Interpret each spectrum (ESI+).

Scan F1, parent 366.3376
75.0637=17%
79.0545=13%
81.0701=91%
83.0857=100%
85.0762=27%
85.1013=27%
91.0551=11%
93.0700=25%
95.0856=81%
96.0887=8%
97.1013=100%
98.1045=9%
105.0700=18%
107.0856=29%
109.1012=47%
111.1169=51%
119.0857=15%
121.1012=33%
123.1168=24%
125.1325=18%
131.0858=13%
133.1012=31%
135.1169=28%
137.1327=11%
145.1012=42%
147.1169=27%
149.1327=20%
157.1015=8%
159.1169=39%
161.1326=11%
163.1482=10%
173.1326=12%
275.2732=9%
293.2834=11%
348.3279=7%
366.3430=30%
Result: Tentative composition C23H44NO2+. It comes off at 481 s.
Peak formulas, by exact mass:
- 348.3279: C23H42NO+ (H2O lost)
- 293.2834: C20H37O+ (C3H7NO lost)
- 275.2732: C20H35+ (C3H9NO2 lost)
- 173.1326: C13H17+
- 163.1482: C12H19+
- 161.1326: C12H17+
- 159.1169: C12H15+
- 157.1015: C12H13+
- 147.1169: C11H15+
- 145.1012: C11H13+
- 137.1327: C10H17+
- 133.1012: C10H13+
- 131.0858: C10H11+
- 125.1325: C9H17+
- 119.0857: C9H11+
- 111.1169: C8H15+
- 109.1012: C8H13+
- 107.0856: C8H11+
- 105.0700: C8H9+
- 97.1013: C7H13+
- 95.0856: C7H11+
- 93.0700: C7H9+
- 91.0551: C7H7+
- 85.1013: C6H13+
- 83.0857: C6H11+
- 81.0701: C6H9+
- 79.0545: C6H7+

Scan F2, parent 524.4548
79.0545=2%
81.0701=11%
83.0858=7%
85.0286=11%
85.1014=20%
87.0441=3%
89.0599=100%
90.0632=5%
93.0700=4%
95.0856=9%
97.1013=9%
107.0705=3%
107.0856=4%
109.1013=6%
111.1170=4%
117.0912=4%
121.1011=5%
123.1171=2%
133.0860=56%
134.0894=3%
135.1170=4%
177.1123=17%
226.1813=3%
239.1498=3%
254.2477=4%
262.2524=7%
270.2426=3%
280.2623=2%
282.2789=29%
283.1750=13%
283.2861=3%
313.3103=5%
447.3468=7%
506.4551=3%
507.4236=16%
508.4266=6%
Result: Ion formula C28H62NO7+; adduct and structure open. Class: Organooxygen compounds. It comes off at 482 s.
Peak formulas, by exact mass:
- 507.4236: C28H59O7+ (NH3 lost)
- 283.1750: C12H27O7+
- 282.2789: C18H36NO+
- 262.2524: C18H32N+
- 254.2477: C16H32NO+
- 111.1170: C8H15+
- 109.1013: C8H13+
- 97.1013: C7H13+
- 95.0856: C7H11+
- 93.0700: C7H9+
- 85.1014: C6H13+
- 85.0286: C4H5O2+
- 83.0858: C6H11+
- 81.0701: C6H9+

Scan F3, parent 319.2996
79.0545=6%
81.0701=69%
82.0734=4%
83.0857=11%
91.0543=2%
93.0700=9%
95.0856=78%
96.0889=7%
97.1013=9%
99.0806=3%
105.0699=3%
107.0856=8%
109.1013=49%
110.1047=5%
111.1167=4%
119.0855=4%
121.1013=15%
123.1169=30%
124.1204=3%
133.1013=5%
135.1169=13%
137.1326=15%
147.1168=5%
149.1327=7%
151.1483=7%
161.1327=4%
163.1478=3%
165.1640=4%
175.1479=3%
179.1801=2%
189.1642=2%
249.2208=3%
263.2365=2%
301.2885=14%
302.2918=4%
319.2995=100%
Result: Ion formula C22H39O+; adduct and structure open. Class: Fatty Acyls. It comes off at 483 s.
Peak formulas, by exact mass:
- 319.2995: C22H39O+ (precursor)
- 301.2885: C22H37+ (H2O lost)
- 175.1479: C13H19+
- 165.1640: C12H21+
- 161.1327: C12H17+
- 151.1483: C11H19+
- 147.1168: C11H15+
- 137.1326: C10H17+
- 133.1013: C10H13+
- 119.0855: C9H11+
- 111.1167: C8H15+
- 109.1013: C8H13+
- 107.0856: C8H11+
- 105.0699: C8H9+
- 97.1013: C7H13+
- 95.0856: C7H11+
- 93.0700: C7H9+
- 83.0857: C6H11+
- 81.0701: C6H9+
- 79.0545: C6H7+

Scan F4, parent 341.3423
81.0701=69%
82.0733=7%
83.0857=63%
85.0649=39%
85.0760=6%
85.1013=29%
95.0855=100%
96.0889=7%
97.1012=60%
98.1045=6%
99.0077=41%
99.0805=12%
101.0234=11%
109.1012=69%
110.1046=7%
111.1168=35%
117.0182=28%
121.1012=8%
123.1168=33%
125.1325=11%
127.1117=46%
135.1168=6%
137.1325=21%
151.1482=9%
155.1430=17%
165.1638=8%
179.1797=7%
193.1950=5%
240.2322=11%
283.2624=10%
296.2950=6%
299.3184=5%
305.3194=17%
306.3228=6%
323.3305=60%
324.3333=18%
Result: C22H45O2+; most likely C22H44O2 as [M+H]+. No structure assigned. Class: Fatty Acyls. It comes off at 485 s.
Peak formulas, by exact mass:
- 323.3305: C22H43O+ (H2O lost)
- 305.3194: C22H41+ (2 H2O lost)
- 283.2624: C18H35O2+ (C4H10 lost)
- 179.1797: C13H23+
- 165.1638: C12H21+
- 155.1430: C10H19O+
- 151.1482: C11H19+
- 137.1325: C10H17+
- 127.1117: C8H15O+
- 125.1325: C9H17+
- 111.1168: C8H15+
- 109.1012: C8H13+
- 99.0805: C6H11O+
- 97.1012: C7H13+
- 95.0855: C7H11+
- 85.1013: C6H13+
- 85.0649: C5H9O+
- 83.0857: C6H11+
- 81.0701: C6H9+

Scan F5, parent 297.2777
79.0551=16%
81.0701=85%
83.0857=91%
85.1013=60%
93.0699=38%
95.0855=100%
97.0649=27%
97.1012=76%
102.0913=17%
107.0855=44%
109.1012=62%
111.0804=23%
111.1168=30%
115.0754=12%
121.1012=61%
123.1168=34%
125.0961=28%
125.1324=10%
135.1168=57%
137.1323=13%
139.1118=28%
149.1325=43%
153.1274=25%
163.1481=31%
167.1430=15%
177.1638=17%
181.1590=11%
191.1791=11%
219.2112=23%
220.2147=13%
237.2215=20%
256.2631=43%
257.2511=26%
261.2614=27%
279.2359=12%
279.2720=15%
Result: Ion formula C19H37O2+; adduct and structure open. Class: Fatty Acyls. It comes off at 485 s.
Peak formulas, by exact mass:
- 237.2215: C16H29O+ (C3H8O lost)
- 219.2112: C16H27+ (C3H10O2 lost)
- 181.1590: C12H21O+
- 167.1430: C11H19O+
- 163.1481: C12H19+
- 153.1274: C10H17O+
- 139.1118: C9H15O+
- 137.1323: C10H17+
- 125.1324: C9H17+
- 125.0961: C8H13O+
- 115.0754: C6H11O2+
- 111.1168: C8H15+
- 111.0804: C7H11O+
- 109.1012: C8H13+
- 107.0855: C8H11+
- 97.1012: C7H13+
- 97.0649: C6H9O+
- 95.0855: C7H11+
- 93.0699: C7H9+
- 85.1013: C6H13+
- 83.0857: C6H11+
- 81.0701: C6H9+
- 79.0551: C6H7+

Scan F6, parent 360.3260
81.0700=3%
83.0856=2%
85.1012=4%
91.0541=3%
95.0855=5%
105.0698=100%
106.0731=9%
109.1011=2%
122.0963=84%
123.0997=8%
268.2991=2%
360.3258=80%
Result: C24H42NO+; most likely C24H41NO as [M+H]+. No structure assigned. Class: Fatty Acyls. It comes off at 486 s.
Peak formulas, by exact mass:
- 360.3258: C24H42NO+ (precursor)
- 122.0963: C8H12N+
- 105.0698: C8H9+
- 95.0855: C7H11+
- 85.1012: C6H13+
Structure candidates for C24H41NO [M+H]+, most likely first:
- C16 0 N-Acyl 2-phenylethylamine, CCCCCCCCCCCCCCCC(=O)NCCc1ccccc1 (30%)
- none of these (70%)

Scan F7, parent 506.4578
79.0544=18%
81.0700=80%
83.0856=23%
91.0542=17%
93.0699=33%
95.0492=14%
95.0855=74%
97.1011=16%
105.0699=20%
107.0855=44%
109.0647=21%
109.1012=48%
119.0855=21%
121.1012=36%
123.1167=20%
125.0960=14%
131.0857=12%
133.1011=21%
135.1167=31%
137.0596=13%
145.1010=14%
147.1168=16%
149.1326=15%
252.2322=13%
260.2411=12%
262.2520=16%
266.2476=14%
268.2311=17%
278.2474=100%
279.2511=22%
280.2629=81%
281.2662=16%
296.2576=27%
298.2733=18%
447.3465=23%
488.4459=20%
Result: Tentative composition C32H60NO3+. It comes off at 486 s.
Peak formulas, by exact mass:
- 488.4459: C32H58NO2+ (H2O lost)
- 298.2733: C18H36NO2+
- 296.2576: C18H34NO2+
- 280.2629: C18H34NO+
- 278.2474: C18H32NO+
- 266.2476: C17H32NO+
- 262.2520: C18H32N+
- 252.2322: C16H30NO+
- 147.1168: C11H15+
- 145.1010: C11H13+
- 137.0596: C8H9O2+
- 133.1011: C10H13+
- 131.0857: C10H11+
- 125.0960: C8H13O+
- 119.0855: C9H11+
- 109.1012: C8H13+
- 109.0647: C7H9O+
- 107.0855: C8H11+
- 105.0699: C8H9+
- 97.1011: C7H13+
- 95.0855: C7H11+
- 95.0492: C6H7O+
- 93.0699: C7H9+
- 91.0542: C7H7+
- 83.0856: C6H11+
- 81.0700: C6H9+
- 79.0544: C6H7+

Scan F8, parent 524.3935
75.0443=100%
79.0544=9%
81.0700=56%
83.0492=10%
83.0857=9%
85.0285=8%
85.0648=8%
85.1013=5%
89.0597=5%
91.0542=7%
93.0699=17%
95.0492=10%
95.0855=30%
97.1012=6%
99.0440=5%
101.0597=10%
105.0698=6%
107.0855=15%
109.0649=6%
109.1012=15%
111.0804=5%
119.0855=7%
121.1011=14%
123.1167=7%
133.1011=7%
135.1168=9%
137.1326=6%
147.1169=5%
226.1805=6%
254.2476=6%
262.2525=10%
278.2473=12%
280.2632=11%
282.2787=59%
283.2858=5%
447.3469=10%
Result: Ion formula C30H54NO6+; adduct and structure open. This ion alone may not settle the call. It comes off at 487 s.
Peak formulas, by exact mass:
- 447.3469: C28H47O4+ (C2H7NO2 lost)
- 282.2787: C18H36NO+
- 280.2632: C18H34NO+
- 278.2473: C18H32NO+
- 262.2525: C18H32N+
- 254.2476: C16H32NO+
- 226.1805: C13H24NO2+
- 147.1169: C11H15+
- 137.1326: C10H17+
- 133.1011: C10H13+
- 119.0855: C9H11+
- 111.0804: C7H11O+
- 109.1012: C8H13+
- 109.0649: C7H9O+
- 107.0855: C8H11+
- 105.0698: C8H9+
- 101.0597: C5H9O2+
- 99.0440: C5H7O2+
- 97.1012: C7H13+
- 95.0855: C7H11+
- 95.0492: C6H7O+
- 93.0699: C7H9+
- 91.0542: C7H7+
- 85.1013: C6H13+
- 85.0648: C5H9O+
- 85.0285: C4H5O2+
- 83.0857: C6H11+
- 83.0492: C5H7O+
- 81.0700: C6H9+
- 79.0544: C6H7+
- 75.0443: C3H7O2+

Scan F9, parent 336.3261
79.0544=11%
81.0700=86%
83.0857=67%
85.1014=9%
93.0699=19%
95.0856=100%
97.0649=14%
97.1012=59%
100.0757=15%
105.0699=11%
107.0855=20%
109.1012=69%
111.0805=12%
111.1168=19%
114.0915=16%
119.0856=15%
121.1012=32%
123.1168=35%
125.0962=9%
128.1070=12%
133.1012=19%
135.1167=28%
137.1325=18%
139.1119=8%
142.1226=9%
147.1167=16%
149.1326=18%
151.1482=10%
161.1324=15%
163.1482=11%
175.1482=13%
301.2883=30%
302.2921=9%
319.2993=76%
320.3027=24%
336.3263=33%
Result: Ion formula C22H42NO+; adduct and structure open. It comes off at 488 s.
Peak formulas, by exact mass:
- 336.3263: C22H42NO+ (precursor)
- 319.2993: C22H39O+ (NH3 lost)
- 301.2883: C22H37+ (H2O + NH3 lost)
- 175.1482: C13H19+
- 163.1482: C12H19+
- 161.1324: C12H17+
- 151.1482: C11H19+
- 147.1167: C11H15+
- 142.1226: C8H16NO+
- 139.1119: C9H15O+
- 137.1325: C10H17+
- 133.1012: C10H13+
- 128.1070: C7H14NO+
- 125.0962: C8H13O+
- 119.0856: C9H11+
- 114.0915: C6H12NO+
- 111.1168: C8H15+
- 111.0805: C7H11O+
- 109.1012: C8H13+
- 107.0855: C8H11+
- 105.0699: C8H9+
- 100.0757: C5H10NO+
- 97.1012: C7H13+
- 97.0649: C6H9O+
- 95.0856: C7H11+
- 93.0699: C7H9+
- 85.1014: C6H13+
- 83.0857: C6H11+
- 81.0700: C6H9+
- 79.0544: C6H7+

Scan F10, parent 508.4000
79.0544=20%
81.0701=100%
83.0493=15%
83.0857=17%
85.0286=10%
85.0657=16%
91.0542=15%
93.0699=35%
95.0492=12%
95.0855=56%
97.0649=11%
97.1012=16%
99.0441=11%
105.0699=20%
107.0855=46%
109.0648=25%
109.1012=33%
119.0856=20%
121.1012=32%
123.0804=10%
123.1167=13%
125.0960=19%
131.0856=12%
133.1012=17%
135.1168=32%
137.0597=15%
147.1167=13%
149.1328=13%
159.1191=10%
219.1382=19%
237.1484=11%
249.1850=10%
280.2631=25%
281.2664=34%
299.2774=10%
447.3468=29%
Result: Ion formula C30H54NO5+; adduct and structure open. Class: Prenol lipids. It comes off at 489 s.
Peak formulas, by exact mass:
- 447.3468: C28H47O4+ (C2H7NO lost)
- 280.2631: C18H34NO+
- 249.1850: C16H25O2+
- 237.1484: C14H21O3+
- 219.1382: C14H19O2+
- 147.1167: C11H15+
- 137.0597: C8H9O2+
- 133.1012: C10H13+
- 131.0856: C10H11+
- 125.0960: C8H13O+
- 123.0804: C8H11O+
- 119.0856: C9H11+
- 109.1012: C8H13+
- 109.0648: C7H9O+
- 107.0855: C8H11+
- 105.0699: C8H9+
- 99.0441: C5H7O2+
- 97.1012: C7H13+
- 97.0649: C6H9O+
- 95.0855: C7H11+
- 95.0492: C6H7O+
- 93.0699: C7H9+
- 91.0542: C7H7+
- 85.0657: C5H9O+
- 85.0286: C4H5O2+
- 83.0857: C6H11+
- 83.0493: C5H7O+
- 81.0701: C6H9+
- 79.0544: C6H7+

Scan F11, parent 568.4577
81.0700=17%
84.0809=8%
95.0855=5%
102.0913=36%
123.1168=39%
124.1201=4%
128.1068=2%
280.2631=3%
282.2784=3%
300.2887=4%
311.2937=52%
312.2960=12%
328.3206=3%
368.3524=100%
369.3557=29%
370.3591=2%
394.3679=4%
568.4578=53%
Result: C33H62NO6+; most likely C33H61NO6 as [M+H]+. No structure assigned. Class: Fatty Acyls. It comes off at 491 s.
Peak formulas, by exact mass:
- 568.4578: C33H62NO6+ (precursor)
- 394.3679: C25H48NO2+
- 368.3524: C23H46NO2+
- 311.2937: C20H39O2+
- 102.0913: C5H12NO+
- 95.0855: C7H11+
- 84.0809: C5H10N+
- 81.0700: C6H9+
Structure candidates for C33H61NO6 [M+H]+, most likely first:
- CCCCCCCCCCCCCCCCCC(=O)OCCN1C(C)(C)CC(OC(=O)CCC(=O)O)CC1(C)C (in silico) (22%)
- none of these (78%)

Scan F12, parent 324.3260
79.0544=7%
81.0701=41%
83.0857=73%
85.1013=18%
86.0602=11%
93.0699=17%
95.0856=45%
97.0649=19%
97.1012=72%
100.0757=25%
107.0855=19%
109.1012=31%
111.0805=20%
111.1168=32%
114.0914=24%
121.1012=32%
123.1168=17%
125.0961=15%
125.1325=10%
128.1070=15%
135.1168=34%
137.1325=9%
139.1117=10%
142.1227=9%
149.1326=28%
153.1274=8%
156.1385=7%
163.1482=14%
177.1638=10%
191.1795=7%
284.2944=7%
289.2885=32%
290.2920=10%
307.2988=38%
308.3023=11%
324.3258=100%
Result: Ion formula C21H42NO+; adduct and structure open. Class: Fatty Acyls. It comes off at 493 s.
Peak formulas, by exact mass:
- 324.3258: C21H42NO+ (precursor)
- 307.2988: C21H39O+ (NH3 lost)
- 289.2885: C21H37+ (H2O + NH3 lost)
- 284.2944: C18H38NO+ (C3H4 lost)
- 177.1638: C13H21+
- 163.1482: C12H19+
- 156.1385: C9H18NO+
- 153.1274: C10H17O+
- 142.1227: C8H16NO+
- 139.1117: C9H15O+
- 137.1325: C10H17+
- 128.1070: C7H14NO+
- 125.1325: C9H17+
- 125.0961: C8H13O+
- 114.0914: C6H12NO+
- 111.1168: C8H15+
- 111.0805: C7H11O+
- 109.1012: C8H13+
- 107.0855: C8H11+
- 100.0757: C5H10NO+
- 97.1012: C7H13+
- 97.0649: C6H9O+
- 95.0856: C7H11+
- 93.0699: C7H9+
- 86.0602: C4H8NO+
- 85.1013: C6H13+
- 83.0857: C6H11+
- 81.0701: C6H9+
- 79.0544: C6H7+

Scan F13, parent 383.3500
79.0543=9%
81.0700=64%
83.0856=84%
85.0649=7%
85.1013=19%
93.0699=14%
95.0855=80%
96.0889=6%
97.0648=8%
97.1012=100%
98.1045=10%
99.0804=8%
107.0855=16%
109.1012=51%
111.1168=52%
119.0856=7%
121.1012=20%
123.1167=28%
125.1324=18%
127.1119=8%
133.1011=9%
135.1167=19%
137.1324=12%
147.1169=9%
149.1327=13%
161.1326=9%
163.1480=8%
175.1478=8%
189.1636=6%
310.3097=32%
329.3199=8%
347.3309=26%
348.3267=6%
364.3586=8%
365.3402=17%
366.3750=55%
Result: C24H47O3+; most likely C24H46O3 as [M+H]+. No structure assigned. It comes off at 493 s.
Peak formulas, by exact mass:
- 365.3402: C24H45O2+ (H2O lost)
- 347.3309: C24H43O+ (2 H2O lost)
- 329.3199: C24H41+ (3 H2O lost)
- 189.1636: C14H21+
- 175.1478: C13H19+
- 163.1480: C12H19+
- 161.1326: C12H17+
- 147.1169: C11H15+
- 137.1324: C10H17+
- 133.1011: C10H13+
- 127.1119: C8H15O+
- 125.1324: C9H17+
- 119.0856: C9H11+
- 111.1168: C8H15+
- 109.1012: C8H13+
- 107.0855: C8H11+
- 99.0804: C6H11O+
- 97.1012: C7H13+
- 97.0648: C6H9O+
- 95.0855: C7H11+
- 93.0699: C7H9+
- 85.1013: C6H13+
- 85.0649: C5H9O+
- 83.0856: C6H11+
- 81.0700: C6H9+
- 79.0543: C6H7+

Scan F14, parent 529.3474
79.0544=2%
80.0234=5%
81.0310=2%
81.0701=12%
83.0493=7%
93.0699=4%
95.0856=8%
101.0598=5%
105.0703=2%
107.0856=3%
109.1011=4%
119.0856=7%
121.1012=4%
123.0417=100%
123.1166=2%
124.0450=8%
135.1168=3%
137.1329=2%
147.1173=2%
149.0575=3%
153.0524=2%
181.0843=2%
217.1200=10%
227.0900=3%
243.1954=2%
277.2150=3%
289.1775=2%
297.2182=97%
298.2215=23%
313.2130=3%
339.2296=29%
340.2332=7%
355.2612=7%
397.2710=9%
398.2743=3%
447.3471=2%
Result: C30H50NaO6+; most likely C30H50O6 as [M+Na]+. No structure assigned. It comes off at 493 s.
Peak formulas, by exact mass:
- 397.2710: C24H38NaO3+
- 355.2612: C22H36NaO2+
- 339.2296: C21H32NaO2+
- 297.2182: C19H30NaO+
- 217.1200: C12H18NaO2+
- 123.0417: C5H8NaO2+
- 119.0856: C9H11+
- 109.1011: C8H13+
- 101.0598: C5H9O2+
- 95.0856: C7H11+
- 83.0493: C5H7O+
- 81.0701: C6H9+

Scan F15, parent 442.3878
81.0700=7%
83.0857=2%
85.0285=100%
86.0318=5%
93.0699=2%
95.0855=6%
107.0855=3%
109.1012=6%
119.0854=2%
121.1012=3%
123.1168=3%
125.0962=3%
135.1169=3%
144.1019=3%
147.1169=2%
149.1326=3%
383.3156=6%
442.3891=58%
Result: Level 3: CAR 19:0 | C26H51NO4 | [M+H]+. It comes off at 499 s.
Peak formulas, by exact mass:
- 442.3891: C26H52NO4+ (precursor)
- 383.3156: C23H43O4+ (C3H9N lost)
- 109.1012: C8H13+
- 95.0855: C7H11+
- 85.0285: C4H5O2+
- 81.0700: C6H9+

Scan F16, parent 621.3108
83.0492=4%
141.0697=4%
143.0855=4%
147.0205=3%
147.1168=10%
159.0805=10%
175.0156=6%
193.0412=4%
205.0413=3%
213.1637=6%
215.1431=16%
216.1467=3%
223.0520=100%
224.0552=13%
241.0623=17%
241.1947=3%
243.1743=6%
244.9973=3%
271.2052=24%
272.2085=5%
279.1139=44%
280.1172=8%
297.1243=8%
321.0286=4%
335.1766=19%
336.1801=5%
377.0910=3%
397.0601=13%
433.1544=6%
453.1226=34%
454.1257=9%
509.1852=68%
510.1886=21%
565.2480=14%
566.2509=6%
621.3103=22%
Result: C33H51O7P2+; most likely C33H50O7P2 as [M+H]+. No structure assigned. Class: Benzene and substituted derivatives. It comes off at 501 s.
Peak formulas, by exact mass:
- 621.3103: C33H51O7P2+ (precursor)
- 565.2480: C29H43O7P2+ (C4H8 lost)
- 509.1852: C25H35O7P2+
- 453.1226: C21H27O7P2+
- 433.1544: C19H31O7P2+
- 397.0601: C17H19O7P2+
- 297.1243: C15H22O4P+
- 279.1139: C15H20O3P+
- 271.2052: C19H27O+
- 243.1743: C17H23O+
- 241.0623: C11H14O4P+
- 223.0520: C11H12O3P+
- 215.1431: C15H19O+
- 213.1637: C16H21+
- 175.0156: C6H8O4P+
- 159.0805: C11H11O+
- 147.1168: C11H15+
- 143.0855: C11H11+
- 83.0492: C5H7O+
Structure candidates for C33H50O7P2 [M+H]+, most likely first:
- CC(C)(C)c1ccc(OP2OCC3(CO2)COP(=O)(Oc2ccc(C(C)(C)C)cc2C(C)(C)C)OC3)c(C(C)(C)C)c1 (30%)
- CC(C)(C)c1ccc(OP2(=O)OCC3(CO2)COP(=O)(c2ccc(C(C)(C)C)cc2C(C)(C)C)OC3)c(C(C)(C)C)c1 (in silico) (4%)
- none of these (66%)

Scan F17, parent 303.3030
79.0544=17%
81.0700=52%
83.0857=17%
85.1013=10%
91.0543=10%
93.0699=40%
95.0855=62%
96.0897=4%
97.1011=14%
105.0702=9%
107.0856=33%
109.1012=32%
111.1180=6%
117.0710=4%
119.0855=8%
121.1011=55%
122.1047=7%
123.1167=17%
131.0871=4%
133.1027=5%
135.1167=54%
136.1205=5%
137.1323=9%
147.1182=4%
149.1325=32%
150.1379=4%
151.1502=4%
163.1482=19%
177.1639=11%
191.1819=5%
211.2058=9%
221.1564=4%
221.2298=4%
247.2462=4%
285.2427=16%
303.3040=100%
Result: Ion formula C22H39+; adduct and structure open. May be an in-source fragment. It comes off at 507 s.
Peak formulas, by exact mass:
- 303.3040: C22H39+ (precursor)
- 177.1639: C13H21+
- 163.1482: C12H19+
- 137.1323: C10H17+
- 119.0855: C9H11+
- 109.1012: C8H13+
- 107.0856: C8H11+
- 105.0702: C8H9+
- 97.1011: C7H13+
- 95.0855: C7H11+
- 93.0699: C7H9+
- 91.0543: C7H7+
- 85.1013: C6H13+
- 83.0857: C6H11+
- 81.0700: C6H9+
- 79.0544: C6H7+

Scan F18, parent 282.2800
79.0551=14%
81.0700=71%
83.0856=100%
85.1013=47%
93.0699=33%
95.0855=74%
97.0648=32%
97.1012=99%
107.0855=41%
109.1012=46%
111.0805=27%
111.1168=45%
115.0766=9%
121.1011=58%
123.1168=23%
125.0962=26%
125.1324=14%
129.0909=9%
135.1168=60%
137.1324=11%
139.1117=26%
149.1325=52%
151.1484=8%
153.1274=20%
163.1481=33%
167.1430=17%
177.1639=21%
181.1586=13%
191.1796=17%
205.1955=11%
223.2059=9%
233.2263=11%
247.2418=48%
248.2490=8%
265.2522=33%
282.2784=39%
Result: Ion formula C18H36NO+; adduct and structure open. Class: Fatty Acyls. May be an in-source fragment. It comes off at 508 s.
Peak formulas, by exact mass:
- 282.2784: C18H36NO+ (precursor)
- 265.2522: C18H33O+ (NH3 lost)
- 247.2418: C18H31+ (H2O + NH3 lost)
- 233.2263: C17H29+ (CH7NO lost)
- 223.2059: C15H27O+ (C3H9N lost)
- 205.1955: C15H25+ (C3H11NO lost)
- 181.1586: C12H21O+
- 167.1430: C11H19O+
- 153.1274: C10H17O+
- 151.1484: C11H19+
- 139.1117: C9H15O+
- 137.1324: C10H17+
- 125.1324: C9H17+
- 125.0962: C8H13O+
- 111.1168: C8H15+
- 111.0805: C7H11O+
- 109.1012: C8H13+
- 107.0855: C8H11+
- 97.1012: C7H13+
- 97.0648: C6H9O+
- 95.0855: C7H11+
- 93.0699: C7H9+
- 85.1013: C6H13+
- 83.0856: C6H11+
- 81.0700: C6H9+
- 79.0551: C6H7+

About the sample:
The study covers: Homo sapiens, Propionibacterium acnes
Instrument: Q Exactive
Preparation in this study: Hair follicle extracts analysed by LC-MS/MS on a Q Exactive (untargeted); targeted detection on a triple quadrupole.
Material: hair follicle extract
Project: hair follicles propimycin detection
Repository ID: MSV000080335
